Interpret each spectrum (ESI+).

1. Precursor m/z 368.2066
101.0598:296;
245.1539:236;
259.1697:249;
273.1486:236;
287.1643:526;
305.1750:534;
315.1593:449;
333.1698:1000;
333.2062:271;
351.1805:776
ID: The ion is C19H30NO6+. (p = 1.00). RT 7.6 min.
Peak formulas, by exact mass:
m/z 101.0598 C5H9O2+
m/z 245.1539 C16H21O2+ loss of C3H9NO4
m/z 259.1697 C17H23O2+ loss of C2H7NO4
m/z 273.1486 C17H21O3+ loss of C2H9NO3
m/z 287.1643 C18H23O3+ loss of CH7NO3
m/z 305.1750 C18H25O4+ loss of CH5NO2
m/z 315.1593 C19H23O4+ loss of 2 H2O + NH3
m/z 333.1698 C19H25O5+ loss of H2O + NH3
m/z 351.1805 C19H27O6+ loss of NH3

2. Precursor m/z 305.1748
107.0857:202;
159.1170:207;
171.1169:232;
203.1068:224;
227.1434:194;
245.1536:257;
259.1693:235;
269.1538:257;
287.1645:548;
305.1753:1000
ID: The ion is C18H25O4+. (p = 1.00). RT 7.6 min.
Peak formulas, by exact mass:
m/z 107.0857 C8H11+ loss of C10H14O4
m/z 159.1170 C12H15+ loss of C6H10O4
m/z 171.1169 C13H15+ loss of C5H10O4
m/z 203.1068 C13H15O2+ loss of C5H10O2
m/z 227.1434 C16H19O+ loss of C2H6O3
m/z 245.1536 C16H21O2+ loss of C2H4O2
m/z 259.1693 C17H23O2+ loss of CH2O2
m/z 269.1538 C18H21O2+ loss of 2 H2O
m/z 287.1645 C18H23O3+ loss of H2O
m/z 305.1753 precursor

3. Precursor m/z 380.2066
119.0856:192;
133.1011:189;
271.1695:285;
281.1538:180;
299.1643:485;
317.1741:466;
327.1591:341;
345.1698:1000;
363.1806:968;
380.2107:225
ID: C20H30NO6+; most likely C20H26O6 as [M+NH4]+. No structure assigned. (p = 0.97). RT 7.6 min.
Peak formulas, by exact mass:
m/z 119.0856 C9H11+
m/z 133.1011 C10H13+
m/z 271.1695 C18H23O2+ loss of C2H7NO4
m/z 281.1538 C19H21O2+ loss of CH9NO4
m/z 299.1643 C19H23O3+ loss of CH7NO3
m/z 317.1741 C19H25O4+ loss of CH5NO2
m/z 327.1591 C20H23O4+ loss of 2 H2O + NH3
m/z 345.1698 C20H25O5+ loss of H2O + NH3
m/z 363.1806 C20H27O6+ loss of NH3
m/z 380.2107 precursor

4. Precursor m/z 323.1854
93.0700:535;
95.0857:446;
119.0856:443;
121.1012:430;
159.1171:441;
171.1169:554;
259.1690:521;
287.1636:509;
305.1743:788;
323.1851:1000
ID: Level 3: related to the [M+H]+ ion of Burrodin, C=C1C(=O)OC2CC(C)C3C(O)CC(=O)C3(C)CC12, with +C3H6O (+58.0419 Da). So [M+H]+ of C18H26O5. Treat the relationship as a lead only. RT 7.6 min.
Peak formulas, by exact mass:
m/z 93.0700 C7H9+
m/z 95.0857 C7H11+
m/z 119.0856 C9H11+
m/z 121.1012 C9H13+
m/z 159.1171 C12H15+ loss of C6H12O5
m/z 259.1690 C17H23O2+ loss of CH2O2 + H2O
m/z 287.1636 C18H23O3+ loss of 2 H2O
m/z 305.1743 C18H25O4+ loss of H2O
m/z 323.1851 precursor

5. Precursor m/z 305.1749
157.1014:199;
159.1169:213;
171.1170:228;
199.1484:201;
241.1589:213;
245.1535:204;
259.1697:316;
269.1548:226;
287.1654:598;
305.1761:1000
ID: The ion is C18H25O4+. (p = 1.00). RT 7.7 min.
Peak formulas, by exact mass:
m/z 157.1014 C12H13+ loss of C6H12O4
m/z 159.1169 C12H15+ loss of C6H10O4
m/z 171.1170 C13H15+ loss of C5H10O4
m/z 199.1484 C15H19+ loss of C3H6O4
m/z 241.1589 C17H21O+ loss of CH2O2 + H2O
m/z 245.1535 C16H21O2+ loss of C2H4O2
m/z 259.1697 C17H23O2+ loss of CH2O2
m/z 269.1548 C18H21O2+ loss of 2 H2O
m/z 287.1654 C18H23O3+ loss of H2O
m/z 305.1761 precursor

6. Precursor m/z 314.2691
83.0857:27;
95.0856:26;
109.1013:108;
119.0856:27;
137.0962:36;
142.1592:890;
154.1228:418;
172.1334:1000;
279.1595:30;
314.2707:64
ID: The ion is C18H36NO3+. (p = 0.99). RT 7.7 min.
Peak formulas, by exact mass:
m/z 109.1013 C8H13+
m/z 142.1592 C9H20N+ loss of C9H16O3
m/z 154.1228 C9H16NO+ loss of C9H20O2
m/z 172.1334 C9H18NO2+ loss of C9H18O
m/z 314.2707 precursor

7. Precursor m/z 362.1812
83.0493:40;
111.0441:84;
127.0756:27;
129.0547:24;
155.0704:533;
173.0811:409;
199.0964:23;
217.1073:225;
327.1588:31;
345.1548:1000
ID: C16H28NO8+; most likely C16H24O8 as [M+NH4]+. No structure assigned. (p = 0.99). RT 7.7 min.
Peak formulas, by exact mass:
m/z 83.0493 C5H7O+
m/z 111.0441 C6H7O2+
m/z 155.0704 C8H11O3+
m/z 173.0811 C8H13O4+ loss of C8H15NO4
m/z 217.1073 C10H17O5+ loss of C6H11NO3
m/z 345.1548 C16H25O8+ loss of NH3
Candidates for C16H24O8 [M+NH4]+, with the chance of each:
1,4,11,14-tetraoxacycloicosane-5,10,15,20-tetrone, O=C1CCCCC(=O)OCCOC(=O)CCCCC(=O)OCCO1, p=0.44
1,6,11,16-tetraoxacycloicosane-2,5,12,15-tetrone, O=C1CCC(=O)OCCCCOC(=O)CCC(=O)OCCCCO1, p=0.03
other, p=0.53

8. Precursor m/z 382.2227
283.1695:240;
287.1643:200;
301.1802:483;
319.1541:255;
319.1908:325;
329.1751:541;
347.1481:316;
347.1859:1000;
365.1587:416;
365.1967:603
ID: C20H32NO6+; most likely C20H28O6 as [M+NH4]+. No structure assigned. (p = 0.99). RT 7.7 min.
Peak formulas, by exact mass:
m/z 283.1695 C19H23O2+ loss of CH9NO4
m/z 287.1643 C18H23O3+ loss of C2H9NO3
m/z 301.1802 C19H25O3+ loss of CH7NO3
m/z 319.1541 C18H23O5+ loss of C2H9NO
m/z 319.1908 C19H27O4+ loss of CH5NO2
m/z 329.1751 C20H25O4+ loss of 2 H2O + NH3
m/z 347.1859 C20H27O5+ loss of H2O + NH3
m/z 365.1967 C20H29O6+ loss of NH3

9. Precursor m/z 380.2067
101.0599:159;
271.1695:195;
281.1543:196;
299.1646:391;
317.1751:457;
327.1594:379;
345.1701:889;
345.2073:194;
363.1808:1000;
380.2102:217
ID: C20H30NO6+; most likely C20H26O6 as [M+NH4]+. No structure assigned. (p = 0.97). RT 7.7 min.
Peak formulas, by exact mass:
m/z 101.0599 C5H9O2+
m/z 271.1695 C18H23O2+ loss of C2H7NO4
m/z 281.1543 C19H21O2+ loss of CH9NO4
m/z 299.1646 C19H23O3+ loss of CH7NO3
m/z 317.1751 C19H25O4+ loss of CH5NO2
m/z 327.1594 C20H23O4+ loss of 2 H2O + NH3
m/z 345.1701 C20H25O5+ loss of H2O + NH3
m/z 363.1808 C20H27O6+ loss of NH3
m/z 380.2102 precursor

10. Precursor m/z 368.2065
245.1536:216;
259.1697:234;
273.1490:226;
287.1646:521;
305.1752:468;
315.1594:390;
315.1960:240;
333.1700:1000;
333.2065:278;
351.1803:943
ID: C19H30NO6+; most likely C19H26O6 as [M+NH4]+. No structure assigned. (p = 0.97). RT 7.7 min.
Peak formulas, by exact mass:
m/z 245.1536 C16H21O2+ loss of C3H9NO4
m/z 259.1697 C17H23O2+ loss of C2H7NO4
m/z 273.1490 C17H21O3+ loss of C2H9NO3
m/z 287.1646 C18H23O3+ loss of CH7NO3
m/z 305.1752 C18H25O4+ loss of CH5NO2
m/z 315.1594 C19H23O4+ loss of 2 H2O + NH3
m/z 333.1700 C19H25O5+ loss of H2O + NH3
m/z 351.1803 C19H27O6+ loss of NH3

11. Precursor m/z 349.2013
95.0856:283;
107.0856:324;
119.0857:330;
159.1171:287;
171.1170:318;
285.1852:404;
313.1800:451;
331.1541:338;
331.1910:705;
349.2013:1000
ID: C20H29O5+; most likely C20H28O5 as [M+H]+. No structure assigned. (p = 0.89). RT 7.7 min.
Peak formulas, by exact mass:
m/z 95.0856 C7H11+
m/z 107.0856 C8H11+
m/z 119.0857 C9H11+
m/z 159.1171 C12H15+ loss of C8H14O5
m/z 171.1170 C13H15+ loss of C7H14O5
m/z 285.1852 C19H25O2+ loss of CH2O2 + H2O
m/z 313.1800 C20H25O3+ loss of 2 H2O
m/z 331.1910 C20H27O4+ loss of H2O
m/z 349.2013 precursor

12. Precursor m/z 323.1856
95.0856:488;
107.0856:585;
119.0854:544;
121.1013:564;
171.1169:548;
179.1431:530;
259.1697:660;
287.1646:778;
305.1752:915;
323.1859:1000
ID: C18H27O5+; most likely C18H26O5 as [M+H]+. No structure assigned. (p = 0.88). RT 7.7 min.
Peak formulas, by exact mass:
m/z 95.0856 C7H11+
m/z 107.0856 C8H11+
m/z 119.0854 C9H11+
m/z 121.1013 C9H13+
m/z 171.1169 C13H15+ loss of C5H12O5
m/z 179.1431 C12H19O+ loss of C6H8O4
m/z 259.1697 C17H23O2+ loss of CH2O2 + H2O
m/z 287.1646 C18H23O3+ loss of 2 H2O
m/z 305.1752 C18H25O4+ loss of H2O
m/z 323.1859 precursor

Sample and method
Source given for the study: environmental samples
Acquired on: Q Exactive
Study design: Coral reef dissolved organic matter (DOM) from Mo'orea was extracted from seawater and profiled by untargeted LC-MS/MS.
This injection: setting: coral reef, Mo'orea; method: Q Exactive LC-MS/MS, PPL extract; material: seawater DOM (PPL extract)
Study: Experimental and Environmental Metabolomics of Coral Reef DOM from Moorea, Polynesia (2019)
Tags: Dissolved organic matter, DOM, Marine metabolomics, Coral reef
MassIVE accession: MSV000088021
